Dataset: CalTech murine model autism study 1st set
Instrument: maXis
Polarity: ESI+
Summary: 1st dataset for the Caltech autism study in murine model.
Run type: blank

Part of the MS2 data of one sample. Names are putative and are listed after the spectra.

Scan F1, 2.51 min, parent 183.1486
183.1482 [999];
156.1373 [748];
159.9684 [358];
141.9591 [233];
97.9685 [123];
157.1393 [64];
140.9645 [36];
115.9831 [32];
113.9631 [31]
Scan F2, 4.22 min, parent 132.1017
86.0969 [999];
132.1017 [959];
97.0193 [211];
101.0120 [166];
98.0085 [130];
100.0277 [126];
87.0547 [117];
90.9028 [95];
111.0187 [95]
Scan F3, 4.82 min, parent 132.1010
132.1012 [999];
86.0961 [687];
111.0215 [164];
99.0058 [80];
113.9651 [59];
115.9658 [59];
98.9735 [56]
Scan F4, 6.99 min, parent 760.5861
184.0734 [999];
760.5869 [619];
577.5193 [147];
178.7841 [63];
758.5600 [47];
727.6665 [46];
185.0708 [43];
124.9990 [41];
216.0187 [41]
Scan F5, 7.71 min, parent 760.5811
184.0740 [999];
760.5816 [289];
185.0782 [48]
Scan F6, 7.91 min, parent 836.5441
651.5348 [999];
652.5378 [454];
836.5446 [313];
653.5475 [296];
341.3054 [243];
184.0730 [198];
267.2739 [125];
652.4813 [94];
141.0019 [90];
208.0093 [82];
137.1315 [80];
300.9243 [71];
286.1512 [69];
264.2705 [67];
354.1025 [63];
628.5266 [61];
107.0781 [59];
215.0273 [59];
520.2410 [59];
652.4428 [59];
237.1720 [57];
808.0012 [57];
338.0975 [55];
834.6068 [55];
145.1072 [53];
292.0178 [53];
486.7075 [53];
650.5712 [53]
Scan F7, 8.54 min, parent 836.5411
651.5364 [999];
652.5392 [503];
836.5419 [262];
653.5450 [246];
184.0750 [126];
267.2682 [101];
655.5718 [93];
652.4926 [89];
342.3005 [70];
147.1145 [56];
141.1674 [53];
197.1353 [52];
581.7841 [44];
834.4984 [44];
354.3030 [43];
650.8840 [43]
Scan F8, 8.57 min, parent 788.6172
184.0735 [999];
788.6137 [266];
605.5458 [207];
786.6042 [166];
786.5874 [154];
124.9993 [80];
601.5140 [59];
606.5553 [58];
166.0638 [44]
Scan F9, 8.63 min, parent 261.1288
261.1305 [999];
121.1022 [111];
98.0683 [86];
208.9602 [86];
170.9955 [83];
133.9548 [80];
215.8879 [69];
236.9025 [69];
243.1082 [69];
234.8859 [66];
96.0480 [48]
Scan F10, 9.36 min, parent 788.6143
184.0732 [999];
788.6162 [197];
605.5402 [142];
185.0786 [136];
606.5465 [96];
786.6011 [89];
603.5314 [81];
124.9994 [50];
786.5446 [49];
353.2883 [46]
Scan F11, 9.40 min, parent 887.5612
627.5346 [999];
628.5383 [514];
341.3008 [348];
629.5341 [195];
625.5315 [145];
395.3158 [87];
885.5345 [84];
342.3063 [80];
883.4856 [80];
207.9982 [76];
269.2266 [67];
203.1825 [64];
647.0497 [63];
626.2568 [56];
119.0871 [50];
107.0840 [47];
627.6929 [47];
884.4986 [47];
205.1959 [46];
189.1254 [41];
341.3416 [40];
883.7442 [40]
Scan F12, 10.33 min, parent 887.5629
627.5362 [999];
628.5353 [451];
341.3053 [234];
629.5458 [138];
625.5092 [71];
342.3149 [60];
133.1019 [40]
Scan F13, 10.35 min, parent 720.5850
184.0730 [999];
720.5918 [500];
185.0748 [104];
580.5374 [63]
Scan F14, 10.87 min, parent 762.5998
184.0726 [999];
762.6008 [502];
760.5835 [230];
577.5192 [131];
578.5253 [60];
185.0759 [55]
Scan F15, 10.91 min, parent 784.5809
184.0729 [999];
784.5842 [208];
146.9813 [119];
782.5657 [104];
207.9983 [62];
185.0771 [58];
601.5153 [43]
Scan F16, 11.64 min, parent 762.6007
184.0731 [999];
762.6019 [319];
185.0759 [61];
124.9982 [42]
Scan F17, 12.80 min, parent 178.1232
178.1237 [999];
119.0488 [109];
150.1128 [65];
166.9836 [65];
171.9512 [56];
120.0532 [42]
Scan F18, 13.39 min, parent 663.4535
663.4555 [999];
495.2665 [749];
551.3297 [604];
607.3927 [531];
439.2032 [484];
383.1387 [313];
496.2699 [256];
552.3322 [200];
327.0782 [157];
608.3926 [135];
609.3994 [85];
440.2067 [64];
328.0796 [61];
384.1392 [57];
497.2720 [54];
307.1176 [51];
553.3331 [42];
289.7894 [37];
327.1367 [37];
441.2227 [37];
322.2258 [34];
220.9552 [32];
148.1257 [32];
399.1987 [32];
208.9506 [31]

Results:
F1 (183.1486): Ion C10H19N2O+, likely [M+H]+ of C10H18N2O; structure open. Estimated probability 0.90.
F2 (132.1017): Ion C6H14NO2+, likely [M+H]+ of C6H13NO2; structure open.
Possible structures for C6H13NO2 [M+H]+ (probability): Isoleucine, CCC(C)C(N)C(=O)O: 0.13; Leucine, CC(C)CC(N)C(=O)O: 0.05; not listed: 0.82
F3 (132.1010): Ion C6H14NO2+, likely [M+H]+ of C6H13NO2; structure open. Likely class: Carboxylic acids and derivatives. Estimated probability 0.98.
Possible structures for C6H13NO2 [M+H]+ (probability): Leucine, CC(C)CC(N)C(=O)O: 0.27; Isoleucine, CCC(C)C(N)C(=O)O: 0.06; not listed: 0.67
F4 (760.5861): Lipid: PC 34:1 (C42H82NO8P, [M+H]+).
F5 (760.5811): PC 34:1, C42H82NO8P, [M+H]+; phosphatidylcholine by its class-specific fragments.
F6 (836.5441): Fragments are those of a phosphatidylserine. Mass fits PS 40:6, C46H78NO10P, as [M+H]+.
F7 (836.5411): Lipid: PS 40:6 (C46H78NO10P, [M+H]+).
F8 (788.6172): Level 3: PC 36:1 | C44H86NO8P | [M+H]+.
F9 (261.1288): Unknown.
F10 (788.6143): Fragments are those of a phosphatidylcholine. Mass fits PC 36:1, C44H86NO8P, as [M+H]+.
F11 (887.5612): Ion C47H84O13P+, likely [M+H]+ of C47H83O13P; structure open. Likely class: Glycerophospholipids.
F12 (887.5629): Ion C47H84O13P+, likely [M+H]+ of C47H83O13P; structure open. Likely class: Glycerophospholipids. Estimated probability 0.94.
F13 (720.5850): [M+H]+ of PC O-32:0, C40H82NO7P (rule-based lipid annotation). Only the total of carbons and double bonds is known.
F14 (762.5998): PC 34:0, C42H84NO8P, [M+H]+; phosphatidylcholine by its class-specific fragments.
F15 (784.5809): Composition C42H84NNaO8P+; not identified further. Another ion of the same compound would help confirm this.
F16 (762.6007): Fragments are those of a phosphatidylcholine. Mass fits PC 34:0, C42H84NO8P, as [M+H]+.
F17 (178.1232): No annotation.
F18 (663.4535): Tris(2,4-di-tert-butylphenyl)phosphate, C42H63O4P, [M+H]+, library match (level 2). SMILES C(C)(C)(C)c1cc(C(C)(C)C)ccc1OP(=O)(Oc1ccc(C(C)(C)C)cc1C(C)(C)C)Oc1ccc(C(C)(C)C)cc1C(C)(C)C
